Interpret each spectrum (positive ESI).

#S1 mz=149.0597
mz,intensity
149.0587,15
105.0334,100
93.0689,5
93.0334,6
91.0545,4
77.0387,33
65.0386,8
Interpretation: Composition C9H9O2+; not identified further. Estimated probability 1.00. tR 1331 s.
Peaks:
m/z 149.0587 C9H9O2+ (precursor)
m/z 105.0334 C7H5O+ (C2H4O lost)
m/z 93.0689 C7H9+ (C2O2 lost)
m/z 93.0334 C6H5O+ (C3H4O lost)
m/z 77.0387 C6H5+ (C3H4O2 lost)
m/z 65.0386 C5H5+ (C4H4O2 lost)

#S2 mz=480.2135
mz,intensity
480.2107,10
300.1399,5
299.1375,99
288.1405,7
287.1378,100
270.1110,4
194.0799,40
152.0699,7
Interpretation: C26H30N3O6+; most likely C26H29N3O6 as [M+H]+. No structure assigned. Likely class: Tetrapyrroles and derivatives. Estimated probability 0.95. tR 1337 s.
Chance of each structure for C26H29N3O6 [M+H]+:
C=CC1=C(C)C(=Cc2[nH]c(Cc3[nH]c(C=O)c(C)c3CCC(=O)O)c(CCC(=O)O)c2C)NC1=O (22%)
C=CC1=C(C)C(=O)NC1=Cc1[nH]c(Cc2[nH]c(C=O)c(C)c2CCC(=O)O)c(CCC(=O)O)c1C (18%)
none of these (60%)
Peaks:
m/z 480.2107 C26H30N3O6+ (precursor)
m/z 299.1375 C17H19N2O3+
m/z 287.1378 C16H19N2O3+
m/z 194.0799 C10H12NO3+
m/z 152.0699 C8H10NO2+

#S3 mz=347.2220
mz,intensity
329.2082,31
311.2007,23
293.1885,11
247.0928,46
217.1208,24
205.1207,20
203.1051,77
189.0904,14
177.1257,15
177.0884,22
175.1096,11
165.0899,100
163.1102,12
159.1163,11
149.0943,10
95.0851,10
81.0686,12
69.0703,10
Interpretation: C21H31O4+; most likely C21H30O4 as [M+H]+. No structure assigned. Estimated probability 0.95. tR 1337 s.
Chance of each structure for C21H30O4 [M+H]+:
Cc1c(C)c2c(c(C)c1O)C=CC(C)(CCCC(C)CCC(=O)O)O2 (in silico) (13%)
none of these (87%)
Peaks:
m/z 311.2007 C21H27O2+ (2 H2O lost)
m/z 293.1885 C21H25O+ (3 H2O lost)
m/z 217.1208 C14H17O2+
m/z 205.1207 C13H17O2+
m/z 203.1051 C13H15O2+
m/z 189.0904 C12H13O2+
m/z 165.0899 C10H13O2+
m/z 159.1163 C12H15+
m/z 95.0851 C7H11+
m/z 69.0703 C5H9+

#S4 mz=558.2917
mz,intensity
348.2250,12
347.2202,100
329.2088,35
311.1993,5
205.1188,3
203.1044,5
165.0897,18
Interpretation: C27H44NO11+; most likely C27H40O11 as [M+NH4]+. No structure assigned. Estimated probability 0.94. tR 1339 s.
Peaks:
m/z 347.2202 C21H31O4+
m/z 329.2088 C21H29O3+
m/z 165.0897 C10H13O2+

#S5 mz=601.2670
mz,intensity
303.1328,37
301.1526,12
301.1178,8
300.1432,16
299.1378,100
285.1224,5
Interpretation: Composition C33H37N4O7+; not identified further. Estimated probability 0.95. tR 1341 s.
Peaks:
m/z 303.1328 C16H19N2O4+
m/z 301.1526 C17H21N2O3+
m/z 301.1178 C16H17N2O4+
m/z 299.1378 C17H19N2O3+
m/z 285.1224 C16H17N2O3+

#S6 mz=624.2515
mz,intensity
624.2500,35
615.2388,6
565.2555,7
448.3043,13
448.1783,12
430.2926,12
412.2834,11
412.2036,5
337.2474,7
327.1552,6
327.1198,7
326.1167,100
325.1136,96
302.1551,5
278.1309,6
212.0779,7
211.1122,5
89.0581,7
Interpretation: No confident match or formula. tR 1350 s.

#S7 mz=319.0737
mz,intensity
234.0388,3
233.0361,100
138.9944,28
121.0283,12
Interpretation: Fenofibric acid, CC(C)(Oc1ccc(C(=O)c2ccc(Cl)cc2)cc1)C(=O)O; C17H15ClO4, [M+H]+. No standard was run. Estimated probability 0.97. tR 1356 s.
Chance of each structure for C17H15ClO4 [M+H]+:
Fenofibric acid, CC(C)(Oc1ccc(C(=O)c2ccc(Cl)cc2)cc1)C(=O)O (97%)
none of these (3%)
Peaks:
m/z 233.0361 C13H10ClO2+ (*Oc1ccc(C(=O)c2ccc(Cl)cc2)cc1)
m/z 138.9944 C7H4ClO+ (*C(=O)c1ccc(Cl)cc1)
m/z 121.0283 C7H5O2+

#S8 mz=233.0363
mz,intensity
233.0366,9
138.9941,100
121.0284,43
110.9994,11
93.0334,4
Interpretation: C13H10ClO2+; most likely C13H9ClO2 as [M+H]+. No structure assigned. Likely class: Benzene and substituted derivatives. Estimated probability 0.99. tR 1358 s.
Chance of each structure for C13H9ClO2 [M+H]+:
4-Chloro-4'-hydroxybenzophenone, O=C(c1ccc(O)cc1)c1ccc(Cl)cc1 (7%)
(4-chlorophenyl)-(2-hydroxyphenyl)methanone, O=C(c1ccc(Cl)cc1)c1ccccc1O (4%)
none of these (89%)
Peaks:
m/z 233.0366 C13H10ClO2+ (precursor)
m/z 138.9941 C7H4ClO+ (C6H6O lost)
m/z 121.0284 C7H5O2+
m/z 110.9994 C6H4Cl+
m/z 93.0334 C6H5O+

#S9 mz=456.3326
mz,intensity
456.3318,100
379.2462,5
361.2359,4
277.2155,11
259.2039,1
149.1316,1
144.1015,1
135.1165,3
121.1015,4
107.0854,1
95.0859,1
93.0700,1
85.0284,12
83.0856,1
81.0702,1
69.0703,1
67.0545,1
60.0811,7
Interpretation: CAR 18:2;O2, C25H45NO6, [M+H]+; acylcarnitine by its class-specific fragments. Only the carbons, unsaturation and extra oxygens of the chain are known. tR 1362 s.
Peaks:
m/z 456.3318 C25H46NO6+ (precursor)
m/z 379.2462 C22H35O5+ (C3H11NO lost)
m/z 361.2359 C22H33O4+ (C3H13NO2 lost)
m/z 277.2155 C18H29O2+
m/z 149.1316 C11H17+
m/z 144.1015 C7H14NO2+
m/z 135.1165 C10H15+
m/z 121.1015 C9H13+
m/z 107.0854 C8H11+
m/z 95.0859 C7H11+
m/z 93.0700 C7H9+
m/z 85.0284 C4H5O2+
m/z 83.0856 C6H11+
m/z 81.0702 C6H9+
m/z 69.0703 C5H9+
m/z 67.0545 C5H7+
m/z 60.0811 C3H10N+

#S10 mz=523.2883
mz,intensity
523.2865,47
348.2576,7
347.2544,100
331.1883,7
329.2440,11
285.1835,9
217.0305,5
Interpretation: C26H44NaO9+; most likely C26H44O9 as [M+Na]+. No structure assigned. Estimated probability 0.99. tR 1364 s.
Peaks:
m/z 523.2865 C26H44NaO9+ (precursor)
m/z 347.2544 C20H36NaO3+
m/z 331.1883 C18H28NaO4+
m/z 329.2440 C20H34NaO2+
m/z 217.0305 C6H10NaO7+

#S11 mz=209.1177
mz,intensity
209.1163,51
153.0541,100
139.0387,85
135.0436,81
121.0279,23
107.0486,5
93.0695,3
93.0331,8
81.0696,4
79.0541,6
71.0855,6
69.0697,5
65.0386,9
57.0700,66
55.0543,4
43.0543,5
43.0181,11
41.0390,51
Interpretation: Composition C12H17O3+; not identified further. Estimated probability 0.99. tR 1365 s.
Peaks:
m/z 209.1163 C12H17O3+ (precursor)
m/z 153.0541 C8H9O3+ (C4H8 lost)
m/z 139.0387 C7H7O3+ (C5H10 lost)
m/z 135.0436 C8H7O2+ (C4H10O lost)
m/z 121.0279 C7H5O2+ (C5H12O lost)
m/z 107.0486 C7H7O+
m/z 93.0331 C6H5O+
m/z 79.0541 C6H7+
m/z 71.0855 C5H11+
m/z 69.0697 C5H9+
m/z 65.0386 C5H5+
m/z 57.0700 C4H9+
m/z 43.0543 C3H7+
m/z 43.0181 C2H3O+
m/z 41.0390 C3H5+

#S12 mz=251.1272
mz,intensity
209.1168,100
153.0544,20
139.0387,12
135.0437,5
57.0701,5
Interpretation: Composition C14H19O4+; not identified further. Estimated probability 1.00. tR 1366 s.
Chance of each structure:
CCCCCc1oc(CCC(=O)O)c(C(=O)O)c1C as [M+H-H2O]+ (12%)
(7-methoxy-2,2-dimethyl-3,4-dihydrochromen-6-yl) acetate, COc1cc2c(cc1OC(C)=O)CCC(C)(C)O2 as [M+H]+ (10%)
none of these (78%)
Peaks:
m/z 209.1168 C12H17O3+ (C2H2O lost)
m/z 153.0544 C8H9O3+ (C6H10O lost)
m/z 139.0387 C7H7O3+
m/z 135.0437 C8H7O2+
m/z 57.0701 C4H9+

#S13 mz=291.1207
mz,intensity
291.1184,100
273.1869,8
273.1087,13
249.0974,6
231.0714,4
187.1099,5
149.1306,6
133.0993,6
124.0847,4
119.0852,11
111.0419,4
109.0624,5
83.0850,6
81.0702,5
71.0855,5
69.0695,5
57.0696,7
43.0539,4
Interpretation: C14H20NaO5+; most likely C14H20O5 as [M+Na]+. No structure assigned. Estimated probability 0.99. tR 1368 s.
Chance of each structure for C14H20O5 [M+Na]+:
Integrasone, CCCCCCC1OC(=O)C2=C1C(O)C1OC1C2O (20%)
5-[5-(4-carboxybutyl)furan-2-yl]pentanoic acid, O=C(O)CCCCc1ccc(CCCCC(=O)O)o1 (3%)
none of these (77%)
Peaks:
m/z 291.1184 C14H20NaO5+ (precursor)
m/z 273.1087 C14H18NaO4+ (H2O lost)
m/z 187.1099 C11H16NaO+
m/z 119.0852 C9H11+
m/z 111.0419 C4H8NaO2+
m/z 109.0624 C5H10NaO+
m/z 83.0850 C6H11+
m/z 81.0702 C6H9+
m/z 71.0855 C5H11+
m/z 69.0695 C5H9+
m/z 57.0696 C4H9+
m/z 43.0539 C3H7+

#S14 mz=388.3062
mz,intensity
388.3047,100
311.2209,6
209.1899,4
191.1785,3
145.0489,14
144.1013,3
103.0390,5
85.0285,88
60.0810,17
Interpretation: acylcarnitine; CAR 14:0;O; C21H41NO5; [M+H]+. The places of the oxygens and of any double bond are not determined. tR 1372 s.
Peaks:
m/z 388.3047 C21H42NO5+ (precursor)
m/z 311.2209 C18H31O4+ (C3H11NO lost)
m/z 209.1899 C14H25O+
m/z 145.0489 C6H9O4+
m/z 103.0390 C4H7O3+
m/z 85.0285 C4H5O2+
m/z 60.0810 C3H10N+

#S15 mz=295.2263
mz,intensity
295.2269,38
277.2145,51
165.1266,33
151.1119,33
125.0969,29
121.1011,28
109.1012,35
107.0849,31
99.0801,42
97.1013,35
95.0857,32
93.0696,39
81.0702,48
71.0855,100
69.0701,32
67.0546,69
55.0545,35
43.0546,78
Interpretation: Composition C18H31O3+; not identified further. Estimated probability 1.00. tR 1372 s.
Peaks:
m/z 295.2269 C18H31O3+ (precursor)
m/z 277.2145 C18H29O2+ (H2O lost)
m/z 165.1266 C11H17O+
m/z 151.1119 C10H15O+
m/z 125.0969 C8H13O+
m/z 121.1011 C9H13+
m/z 109.1012 C8H13+
m/z 107.0849 C8H11+
m/z 99.0801 C6H11O+
m/z 97.1013 C7H13+
m/z 95.0857 C7H11+
m/z 93.0696 C7H9+
m/z 81.0702 C6H9+
m/z 71.0855 C5H11+
m/z 69.0701 C5H9+
m/z 67.0546 C5H7+
m/z 55.0545 C4H7+
m/z 43.0546 C3H7+

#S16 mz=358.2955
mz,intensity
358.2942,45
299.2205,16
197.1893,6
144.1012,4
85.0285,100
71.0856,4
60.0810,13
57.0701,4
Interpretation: Lipid: CAR 13:0 (C20H39NO4, [M+H]+). tR 1375 s.
Peaks:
m/z 358.2942 C20H40NO4+ (precursor)
m/z 299.2205 C17H31O4+ (C3H9N lost)
m/z 197.1893 C13H25O+
m/z 85.0285 C4H5O2+
m/z 60.0810 C3H10N+
m/z 57.0701 C4H9+

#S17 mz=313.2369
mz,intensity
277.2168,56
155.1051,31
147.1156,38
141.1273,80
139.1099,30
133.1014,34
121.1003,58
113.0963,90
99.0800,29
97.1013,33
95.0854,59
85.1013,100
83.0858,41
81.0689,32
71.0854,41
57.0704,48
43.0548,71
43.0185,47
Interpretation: Composition C18H33O4+; not identified further. Estimated probability 0.99. tR 1376 s.
Peaks:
m/z 277.2168 C18H29O2+ (2 H2O lost)
m/z 147.1156 C11H15+
m/z 141.1273 C9H17O+
m/z 133.1014 C10H13+
m/z 121.1003 C9H13+
m/z 113.0963 C7H13O+
m/z 99.0800 C6H11O+
m/z 97.1013 C7H13+
m/z 95.0854 C7H11+
m/z 85.1013 C6H13+
m/z 83.0858 C6H11+
m/z 81.0689 C6H9+
m/z 71.0854 C5H11+
m/z 57.0704 C4H9+
m/z 43.0548 C3H7+
m/z 43.0185 C2H3O+

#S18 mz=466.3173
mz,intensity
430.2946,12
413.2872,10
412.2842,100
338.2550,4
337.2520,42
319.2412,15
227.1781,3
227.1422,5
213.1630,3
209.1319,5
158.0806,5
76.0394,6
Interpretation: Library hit: glycocholic acid; C26H43NO6; [M+H]+; CC(CCC(=O)NCC(=O)O)C1CCC2C3C(O)CC4CC(O)CCC4(C)C3CC(O)C12C. Class: Lipids and lipid-like molecules > Steroids and steroid derivatives. tR 1379 s.
Peaks:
m/z 430.2946 C26H40NO4+ (2 H2O lost)
m/z 412.2842 C26H38NO3+ (3 H2O lost)
m/z 337.2520 C24H33O+
m/z 319.2412 C24H31+
m/z 227.1781 C17H23+
m/z 227.1422 C16H19O+
m/z 213.1630 C16H21+
m/z 209.1319 C16H17+
m/z 158.0806 C7H12NO3+ (*C(C)CCC(=O)NCC(=O)O)
m/z 76.0394 C2H6NO2+

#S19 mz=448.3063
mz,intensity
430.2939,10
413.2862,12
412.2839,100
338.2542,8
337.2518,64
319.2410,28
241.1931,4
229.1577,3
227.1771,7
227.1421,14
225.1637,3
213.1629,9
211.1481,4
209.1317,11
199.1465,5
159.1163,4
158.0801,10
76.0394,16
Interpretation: [M+H-H2O]+, C26H43NO6, CC(CCC(=O)NCC(=O)O)C1CCC2C3C(O)CC4CC(O)CCC4(C)C3CC(O)C12C, glycocholic acid [level 2]. (Lipids and lipid-like molecules / Steroids and steroid derivatives). tR 1381 s.
Peaks:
m/z 430.2939 C26H40NO4+ (H2O lost)
m/z 412.2839 C26H38NO3+ (2 H2O lost)
m/z 337.2518 C24H33O+
m/z 319.2410 C24H31+
m/z 241.1931 C18H25+
m/z 229.1577 C16H21O+
m/z 227.1421 C16H19O+
m/z 225.1637 C17H21+
m/z 213.1629 C16H21+
m/z 211.1481 C16H19+
m/z 209.1317 C16H17+
m/z 199.1465 C15H19+
m/z 159.1163 C12H15+
m/z 158.0801 C7H12NO3+ (*C(C)CCC(=O)NCC(=O)O)
m/z 76.0394 C2H6NO2+

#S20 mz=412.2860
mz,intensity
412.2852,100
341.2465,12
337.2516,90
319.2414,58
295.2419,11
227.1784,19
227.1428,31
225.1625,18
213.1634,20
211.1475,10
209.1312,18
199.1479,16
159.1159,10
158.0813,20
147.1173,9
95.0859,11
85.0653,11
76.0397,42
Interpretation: Composition C26H38NO3+; not identified further. Likely class: Steroids and steroid derivatives. May be an in-source fragment. Estimated probability 0.99. tR 1383 s.
Peaks:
m/z 412.2852 C26H38NO3+ (precursor)
m/z 341.2465 C23H33O2+ (C3H5NO lost)
m/z 337.2516 C24H33O+ (C2H5NO2 lost)
m/z 319.2414 C24H31+ (C2H7NO3 lost)
m/z 295.2419 C22H31+
m/z 227.1784 C17H23+
m/z 227.1428 C16H19O+
m/z 225.1625 C17H21+
m/z 213.1634 C16H21+
m/z 211.1475 C16H19+
m/z 209.1312 C16H17+
m/z 199.1479 C15H19+
m/z 159.1159 C12H15+
m/z 158.0813 C7H12NO3+
m/z 147.1173 C11H15+
m/z 95.0859 C7H11+
m/z 85.0653 C5H9O+
m/z 76.0397 C2H6NO2+

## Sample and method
Sample origin: Homo sapiens
Acquired on: 6545 Q-TOF LC/MS
Study: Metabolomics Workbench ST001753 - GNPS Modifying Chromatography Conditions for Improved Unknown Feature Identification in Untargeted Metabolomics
